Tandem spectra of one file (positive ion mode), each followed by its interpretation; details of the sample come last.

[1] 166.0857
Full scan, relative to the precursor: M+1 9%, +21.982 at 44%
High (> 20 %) | 103.0537 [C8H7+ loss of CH5NO2] 120.0802 [C8H10N+ loss of CH2O2]
Low (≤ 5 %) | 79.0538 [C6H7+ loss of C3H5NO2] 91.0538 [C7H7+ loss of C2H5NO2] 93.0695 [C7H9+ loss of C2H3NO2] 95.0487 [C6H7O+ loss of C3H5NO] 107.0486 [C7H7O+ loss of C2H5NO]
Identity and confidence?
Putatively Phenylalanine (C9H11NO2, [M+H]+): NC(Cc1ccccc1)C(=O)O. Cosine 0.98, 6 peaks. Elutes at 492 s. CE 35.

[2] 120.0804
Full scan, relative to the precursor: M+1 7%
High (> 20 %) | 95.0487 103.0537 [C8H7+ loss of NH3] 120.0803 [C8H10N+ precursor]
Mid (5–20 %) | 77.0384 [C6H5+ loss of C2H5N] 91.0538 [C7H7+ loss of CH3N] 93.0694 [C7H9+ loss of HCN] 105.0443
Low (≤ 5 %) | 51.0227 [C4H3+ loss of C4H7N] 107.9825
What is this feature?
Ion formula C8H10N+; adduct and structure open. May be an in-source fragment. Estimated probability 1.00. Elutes at 493 s. CE 35.

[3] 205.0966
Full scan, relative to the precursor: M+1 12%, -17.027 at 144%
High (> 20 %) | 118.0646 [C8H8N+ (*c1c[nH]c2ccccc12)] 144.0801 [C10H10N+ loss of CH3NO2] 146.0595 [C9H8NO+ loss of C2H5NO] 188.0700 [C11H10NO2+ loss of NH3]
Mid (5–20 %) | 82.9865 91.0539 [C7H7+] 97.0695 98.9239 115.0540 [C9H7+ loss of C2H6N2O2] 125.1517 132.0801 [C9H10N+ (*Cc1c[nH]c2ccccc12)] 142.0643 [C10H8N+ loss of CH5NO2] 143.0723 [C10H9N+•] 159.0911 [C10H11N2+ tryptophan immonium] 160.0755 [C10H10NO+ loss of CH3NO] 170.0594 [C11H8NO+ loss of H2O + NH3] 185.8371
Annotation?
Putatively Tryptophan (C11H12N2O2, [M+H]+): c1cccc2[nH]cc(CC(N)C(=O)O)c12. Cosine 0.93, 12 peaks. Elutes at 494 s. CE 35.

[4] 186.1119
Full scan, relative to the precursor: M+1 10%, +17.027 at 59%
High (> 20 %) | 126.0907 [C7H12NO+ loss of C2H4O2] 186.1117 [C9H16NO3+ precursor]
Mid (5–20 %) | 67.0538 [C5H7+] 70.0647 [C4H8N+] 95.0486 [C6H7O+ loss of C3H9NO2] 168.1012 [C9H14NO2+ loss of H2O]
Low (≤ 5 %) | 57.0695 [C4H9+] 62.8870 74.0596 [C3H8NO+] 82.0648 [C5H8N+] 90.1127 91.0022 113.0591 [C6H9O2+ loss of C3H7NO] 128.0699 [C6H10NO2+ loss of C3H6O] 141.1017 183.8280 183.8371
What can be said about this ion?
Ion formula C9H16NO3+; adduct and structure open. Estimated probability 1.00. Elutes at 495 s. CE 35.

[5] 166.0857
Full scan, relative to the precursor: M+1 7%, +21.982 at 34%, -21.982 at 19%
High (> 20 %) | 103.0537 [C8H7+ loss of CH5NO2] 120.0802 [C8H10N+ loss of CH2O2]
Low (≤ 5 %) | 79.0539 [C6H7+ loss of C3H5NO2] 91.0537 [C7H7+ loss of C2H5NO2] 93.0694 [C7H9+ loss of C2H3NO2] 95.0487 [C6H7O+ loss of C3H5NO] 107.0487 [C7H7O+ loss of C2H5NO] 131.0485 166.0856 [C9H12NO2+ precursor]
What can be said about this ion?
[M+H]+ of Phenylalanine (C9H11NO2); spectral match. NC(Cc1ccccc1)C(=O)O. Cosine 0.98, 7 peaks. Elutes at 495 s. CE 35.

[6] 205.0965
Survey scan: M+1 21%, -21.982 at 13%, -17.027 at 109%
High (> 20 %) | 118.0646 [C8H8N+ loss of C3H5NO2] 146.0594 [C9H8NO+ loss of C2H5NO] 188.0700 [C11H10NO2+ loss of NH3]
Mid (5–20 %) | 60.9921 132.0804 [C9H10N+ loss of C2H3NO2] 144.0800 [C10H10N+ loss of CH3NO2]
What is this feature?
[M+H]+, C11H12N2O2, NC(Cc1c[nH]c2ccccc12)C(=O)O, Tryptophan [level 2] The spectrum does not separate it from O=C(O)CNCc1c[nH]c2ccccc12. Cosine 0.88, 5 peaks. Elutes at 497 s. CE 35.

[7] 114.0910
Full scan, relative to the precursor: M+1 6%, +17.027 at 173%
High (> 20 %) | 68.0491 [C4H6N+ loss of C2H6O] 69.0695 [C5H9+ loss of CH3NO] 114.0909 [C6H12NO+ precursor]
Mid (5–20 %) | 52.0496 55.0540 [C4H7+ loss of C2H5NO] 62.9892 96.0801 [C6H10N+ loss of H2O]
Annotation?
Ion formula C6H12NO+; adduct and structure open. Estimated probability 1.00. Elutes at 499 s. CE 35.

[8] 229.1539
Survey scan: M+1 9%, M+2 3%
High (> 20 %) | 70.0647 [C4H8N+] 142.0856 [C7H12NO2+ loss of C4H9NO] 229.1539 [C11H21N2O3+ precursor]
Mid (5–20 %) | 60.0804 [C3H10N+]
Low (≤ 5 %) | 58.0648 [C3H8N+] 59.0726 77.8831 96.0802 [C6H10N+] 98.0598 [C5H8NO+] 114.0546 [C5H8NO2+] 126.0905 [C7H12NO+]
Which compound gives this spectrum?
Ion formula C11H21N2O3+; adduct and structure open. Estimated probability 0.99. Elutes at 503 s. CE 35.

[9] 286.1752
High (> 20 %) | 70.0648 [C4H8N+] 127.0859 [C6H11N2O+]
Mid (5–20 %) | 65.9424 88.0995 229.1544 [C11H21N2O3+ loss of C2H3NO]
What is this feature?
C13H24N3O4+; most likely C13H23N3O4 as [M+H]+. No structure assigned. Estimated probability 0.98. Elutes at 506 s. CE 35.

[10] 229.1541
High (> 20 %) | 70.0647 [C4H8N+] 142.0856 [C7H12NO2+ loss of C4H9NO] 229.1539 [C11H21N2O3+ precursor]
Mid (5–20 %) | 58.0647 [C3H8N+] 60.0804 [C3H10N+] 114.0545 [C5H8NO2+]
Low (≤ 5 %) | 114.0906 [C6H12NO+] 124.0752 [C7H10NO+] 170.0811 [C8H12NO3+ loss of C3H9N]
What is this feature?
Ion formula C11H21N2O3+; adduct and structure open. Class: Carboxylic acids and derivatives. Estimated probability 0.99. Elutes at 506 s. CE 35.

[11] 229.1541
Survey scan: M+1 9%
High (> 20 %) | 70.0647 [C4H8N+] 142.0856 [C7H12NO2+ loss of C4H9NO] 229.1538 [C11H21N2O3+ precursor]
Mid (5–20 %) | 58.0648 [C3H8N+] 60.0804 [C3H10N+] 114.0544 [C5H8NO2+]
Low (≤ 5 %) | 59.0726 68.0491 [C4H6N+] 96.0803 [C6H10N+] 104.0220 114.0908 [C6H12NO+] 116.0703 124.0751 [C7H10NO+] 129.0120
Which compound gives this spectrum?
Ion formula C11H21N2O3+; adduct and structure open. Estimated probability 0.99. Elutes at 510 s. CE 35.

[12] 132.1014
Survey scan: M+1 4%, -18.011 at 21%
High (> 20 %) | 86.0960 [C5H12N+ loss of CH2O2]
Mid (5–20 %) | 69.0695 [C5H9+ loss of CH5NO2]
Low (≤ 5 %) | 51.0215 98.9789
What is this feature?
C6H14NO2+; most likely C6H13NO2 as [M+H]+. No structure assigned. Estimated probability 0.99. Elutes at 512 s. CE 35.
Chance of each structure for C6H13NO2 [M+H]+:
- Isoleucine, CCC(C)C(N)C(=O)O, p=0.31
- Leucine, CC(C)CC(N)C(=O)O, p=0.09
- Norleucine, CCCCC(N)C(=O)O, p=0.06
- other, p=0.54

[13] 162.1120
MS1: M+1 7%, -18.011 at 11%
High (> 20 %) | 60.0804 [C3H10N+] 85.0280 [C4H5O2+ loss of C3H11NO] 102.0908 [C5H12NO+ loss of C2H4O2] 103.0384 [C4H7O3+ loss of C3H9N] 162.1118 [C7H16NO3+ precursor]
Mid (5–20 %) | 57.0332 [C3H5O+]
Low (≤ 5 %) | 58.0647 [C3H8N+] 59.0416 73.9570 107.8804
What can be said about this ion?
Ion formula C7H16NO3+; adduct and structure open. Class: Organonitrogen compounds. Estimated probability 1.00. Elutes at 514 s. CE 35.

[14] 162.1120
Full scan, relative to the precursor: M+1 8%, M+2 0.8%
High (> 20 %) | 60.0804 [C3H10N+] 85.0280 [C4H5O2+ loss of C3H11NO] 102.0909 [C5H12NO+ loss of C2H4O2] 103.0385 [C4H7O3+ loss of C3H9N] 162.1119 [C7H16NO3+ precursor]
Mid (5–20 %) | 57.0332 [C3H5O+]
Low (≤ 5 %) | 58.0648 [C3H8N+] 59.0726
Which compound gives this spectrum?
Ion formula C7H16NO3+; adduct and structure open. Estimated probability 1.00. Elutes at 517 s. CE 35.

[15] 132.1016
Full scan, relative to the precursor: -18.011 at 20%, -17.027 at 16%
High (> 20 %) | 86.0960 [C5H12N+ loss of CH2O2]
Mid (5–20 %) | 69.0695 [C5H9+ loss of CH5NO2] 103.0267 108.9854 113.9300
Identity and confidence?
C6H14NO2+; most likely C6H13NO2 as [M+H]+. No structure assigned. Estimated probability 0.93. Elutes at 519 s. CE 35.
Chance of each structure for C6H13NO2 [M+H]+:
- Isoleucine, CCC(C)C(N)C(=O)O, p=0.30
- Leucine, CC(C)CC(N)C(=O)O, p=0.15
- Norleucine, CCCCC(N)C(=O)O, p=0.09
- other, p=0.46

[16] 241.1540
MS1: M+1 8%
High (> 20 %) | 58.0648 [C3H8N+] 241.1537 [C12H21N2O3+ precursor]
Mid (5–20 %) | 84.0803 [C5H10N+]
Low (≤ 5 %) | 75.0412 90.9759 114.8845 189.8791 196.0960 [C10H14NO3+ loss of C2H7N]
Which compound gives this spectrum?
Ion formula C12H21N2O3+; adduct and structure open. Estimated probability 1.00. Elutes at 520 s. CE 35.
Chance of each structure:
- N,N-dimethyl-prolyl-proline, C[N+]1(C)CCCC1C(=O)N1CCCC1C(=O)O as [M]+, p=0.30
- CN(C)CCC=CC(=O)N1CCCC1C(=O)O as [M+H]+ (in silico), p=0.03
- other, p=0.67

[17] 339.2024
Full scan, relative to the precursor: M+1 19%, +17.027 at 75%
High (> 20 %) | 70.0648 [C4H8N+] 72.0806 [C4H10N+] 86.0596 [C4H8NO+] 129.1016 [C6H13N2O+] 174.1056 210.8823 223.7585 242.1491 [C11H20N3O3+ loss of C5H7NO] 339.2023 [C16H27N4O4+ precursor]
What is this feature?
C16H27N4O4+; most likely C16H26N4O4 as [M+H]+. No structure assigned. Estimated probability 0.92. Elutes at 523 s. CE 35.

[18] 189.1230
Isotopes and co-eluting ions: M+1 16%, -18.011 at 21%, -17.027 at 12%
High (> 20 %) | 58.0648 [C3H8N+] 72.0805 [C4H10N+] 86.0961 [C5H12N+] 120.9645 132.1014 [C6H14NO2+ loss of C2H3NO] 143.1176 [C7H15N2O+ loss of CH2O2] 167.9494
Best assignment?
C8H17N2O3+; most likely C8H16N2O3 as [M+H]+. No structure assigned. Estimated probability 0.92. Elutes at 524 s. CE 35.
Chance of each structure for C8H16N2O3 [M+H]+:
- Gly-Ile, CCC(C)C(NC(=O)CN)C(=O)O, p=0.15
- Gly-Leu, CC(C)CC(NC(=O)CN)C(=O)O, p=0.12
- other, p=0.73

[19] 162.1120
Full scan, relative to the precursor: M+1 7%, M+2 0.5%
High (> 20 %) | 60.0804 [C3H10N+] 85.0280 [C4H5O2+ loss of C3H11NO] 102.0909 [C5H12NO+ loss of C2H4O2] 103.0385 [C4H7O3+ loss of C3H9N] 162.1119 [C7H16NO3+ precursor]
Mid (5–20 %) | 57.0332 [C3H5O+]
Low (≤ 5 %) | 58.0648 [C3H8N+] 59.0726
Which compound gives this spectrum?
Ion formula C7H16NO3+; adduct and structure open. Estimated probability 1.00. Elutes at 524 s. CE 35.

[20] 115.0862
High (> 20 %) | 70.0648 [C4H8N+ loss of CH3NO]
Mid (5–20 %) | 97.0755 [C5H9N2+ loss of H2O] 115.0860 [C5H11N2O+ precursor]
Low (≤ 5 %) | 72.0804
Identity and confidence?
Ion formula C5H11N2O+; adduct and structure open. Estimated probability 1.00. Elutes at 525 s. CE 35.
Chance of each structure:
- 3-aminopiperidin-2-one, NC1CCCNC1=O as [M+H]+, p=0.34
- Ornithine, NCCCC(N)C(=O)O as [M+H-H2O]+, p=0.28
- prolinamide, NC(=O)C1CCCN1 as [M+H]+, p=0.07
- other, p=0.31

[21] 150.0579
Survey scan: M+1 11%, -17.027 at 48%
High (> 20 %) | 56.0492 [C3H6N+ loss of C2H6O2S] 61.0103 [C2H5S+ loss of C3H7NO2] 104.0524 [C4H10NS+ loss of CH2O2] 133.0312 [C5H9O2S+ loss of NH3]
Mid (5–20 %) | 68.0462 72.0588 87.0259 102.0545 [C4H8NO2+ loss of CH4S]
Annotation?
[M+H]+ of Methionine (C5H11NO2S); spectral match. S(C)CCC(N)C(=O)O. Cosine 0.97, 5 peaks. Elutes at 526 s. CE 35.

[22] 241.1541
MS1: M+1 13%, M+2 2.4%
High (> 20 %) | 58.0648 [C3H8N+] 241.1538 [C12H21N2O3+ precursor]
Mid (5–20 %) | 84.0803 [C5H10N+] 196.0963 [C10H14NO3+ loss of C2H7N]
Low (≤ 5 %) | 61.8850 70.0649 [C4H8N+] 103.0098 117.8415 124.9522 128.1065 [C7H14NO+] 133.8571 136.9912 171.1061 215.7648 233.0581
Identity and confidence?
Ion formula C12H21N2O3+; adduct and structure open. Estimated probability 1.00. Elutes at 526 s. CE 35.
Chance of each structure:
- N,N-dimethyl-prolyl-proline, C[N+]1(C)CCCC1C(=O)N1CCCC1C(=O)O as [M]+, p=0.30
- CN(C)CCC=CC(=O)N1CCCC1C(=O)O as [M+H]+ (in silico), p=0.03
- other, p=0.67

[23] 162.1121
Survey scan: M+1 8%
High (> 20 %) | 60.0804 [C3H10N+] 85.0279 [C4H5O2+ loss of C3H11NO] 102.0908 [C5H12NO+ loss of C2H4O2] 103.0384 [C4H7O3+ loss of C3H9N] 162.1118 [C7H16NO3+ precursor]
Mid (5–20 %) | 57.0331 [C3H5O+] 58.0648 [C3H8N+]
Low (≤ 5 %) | 59.0726 139.0775
Which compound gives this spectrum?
Ion formula C7H16NO3+; adduct and structure open. Estimated probability 1.00. Elutes at 527 s. CE 35.

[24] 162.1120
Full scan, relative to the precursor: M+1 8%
High (> 20 %) | 60.0804 [C3H10N+] 85.0279 [C4H5O2+ loss of C3H11NO] 102.0908 [C5H12NO+ loss of C2H4O2] 103.0384 [C4H7O3+ loss of C3H9N] 162.1118 [C7H16NO3+ precursor]
Mid (5–20 %) | 57.0332 [C3H5O+]
Low (≤ 5 %) | 58.0648 [C3H8N+] 59.0727 75.0231 79.9742 155.0241
Which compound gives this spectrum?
Ion formula C7H16NO3+; adduct and structure open. Estimated probability 1.00. Elutes at 530 s. CE 35.

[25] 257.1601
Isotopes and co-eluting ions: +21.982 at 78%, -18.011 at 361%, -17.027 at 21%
High (> 20 %) | 56.9632 70.0647 [C4H8N+] 121.0996 127.0859 [C6H11N2O+] 155.0807 [C7H11N2O2+] 156.9552 229.0372
Identity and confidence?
C11H21N4O3+; most likely C11H20N4O3 as [M+H]+. No structure assigned. Estimated probability 0.93. Elutes at 531 s. CE 35.
Chance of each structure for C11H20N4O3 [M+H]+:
- CNC(=O)C(C)NC(=O)C1CCCN1C(=O)CN (in silico), p=0.10
- other, p=0.90

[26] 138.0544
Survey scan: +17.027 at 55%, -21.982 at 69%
High (> 20 %) | 56.0128 [C2H2NO+ loss of C5H6O] 68.8960 94.0648 [C6H8N+ loss of CO2] 110.0393 138.0543 [C7H8NO2+ precursor]
What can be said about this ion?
Ion formula C7H8NO2+; adduct and structure open. Estimated probability 0.98. Elutes at 531 s. CE 35.

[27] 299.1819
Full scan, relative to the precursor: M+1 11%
High (> 20 %) | 70.0648 [C4H8N+] 98.0595 [C5H8NO+] 299.1817 [C12H23N6O3+ precursor]
Mid (5–20 %) | 95.0600 [C5H7N2+] 97.9858 126.0546 [C6H8NO2+] 173.8380 198.7667 222.1227 [C11H16N3O2+ loss of CH7N3O] 227.9218 240.1332 [C11H18N3O3+ loss of CH5N3] 264.1457 265.1291 282.1558 [C12H20N5O3+ loss of NH3]
What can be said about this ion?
C12H23N6O3+; most likely C12H22N6O3 as [M+H]+. No structure assigned. Estimated probability 0.90. Elutes at 532 s. CE 35.
Chance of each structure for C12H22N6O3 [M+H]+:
- NC(=O)C(CCCN=C(N)N)NC(=O)CN1CCCC1=O (in silico), p=0.09
- NC(=O)C(CCCN=C(N)N)NC(=O)C1CCCN1C=O (in silico), p=0.05
- other, p=0.86

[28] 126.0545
High (> 20 %) | 126.0544 [C6H8NO2+ precursor]
Mid (5–20 %) | 53.0383 [C4H5+ loss of C2H3NO2] 80.0491 [C5H6N+ loss of CH2O2] 81.0331 [C5H5O+ loss of CH3NO] 108.0439 [C6H6NO+ loss of H2O]
Low (≤ 5 %) | 54.0335 [C3H4N+ loss of C3H4O2] 55.0175 [C3H3O+ loss of C3H5NO] 56.9646 68.9966 [C3HO2+ loss of C3H7N] 69.8893 70.0648 [C4H8N+ loss of C2O2] 71.0123 [C3H3O2+ loss of C3H5N] 122.0176
What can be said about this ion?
Ion formula C6H8NO2+; adduct and structure open. Estimated probability 1.00. Elutes at 538 s. CE 35.

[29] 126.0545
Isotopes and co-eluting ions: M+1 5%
High (> 20 %) | 126.0544 [C6H8NO2+ precursor]
Mid (5–20 %) | 53.0383 [C4H5+ loss of C2H3NO2] 56.9645 71.0124 [C3H3O2+ loss of C3H5N] 80.0490 [C5H6N+ loss of CH2O2] 81.0331 [C5H5O+ loss of CH3NO] 84.9593 108.0438 [C6H6NO+ loss of H2O]
Low (≤ 5 %) | 56.0491 [C3H6N+ loss of C3H2O2] 57.0332 [C3H5O+ loss of C3H3NO] 70.0649 [C4H8N+ loss of C2O2] 102.9697 109.0278 [C6H5O2+ loss of NH3]
What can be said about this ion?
C6H8NO2+; most likely C6H7NO2 as [M+H]+. No structure assigned. Estimated probability 0.76. Elutes at 542 s. CE 35.
Chance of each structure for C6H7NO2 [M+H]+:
- 2-methyl-4H-1,4-oxazepin-5-one, CC1=CNC(=O)C=CO1, p=0.05
- 5-hydroxy-2-methyl-3H-pyridin-4-one, CC1=NC=C(O)C(=O)C1, p=0.04
- 5-hydroxy-6-methyl-3H-pyridin-4-one, CC1=C(O)C(=O)CC=N1, p=0.03
- other, p=0.88

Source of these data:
Organism or sample type: Homo sapiens
Acquired on: Obitrap ID-X Tribrid
Clinical group: deceased body donor
Method: HILIC, positive ESI, metabolomics
Decomposition stage: Fresh
Material: tibial bone
Time: 2-10 days (fresh, pre-placement)
Title: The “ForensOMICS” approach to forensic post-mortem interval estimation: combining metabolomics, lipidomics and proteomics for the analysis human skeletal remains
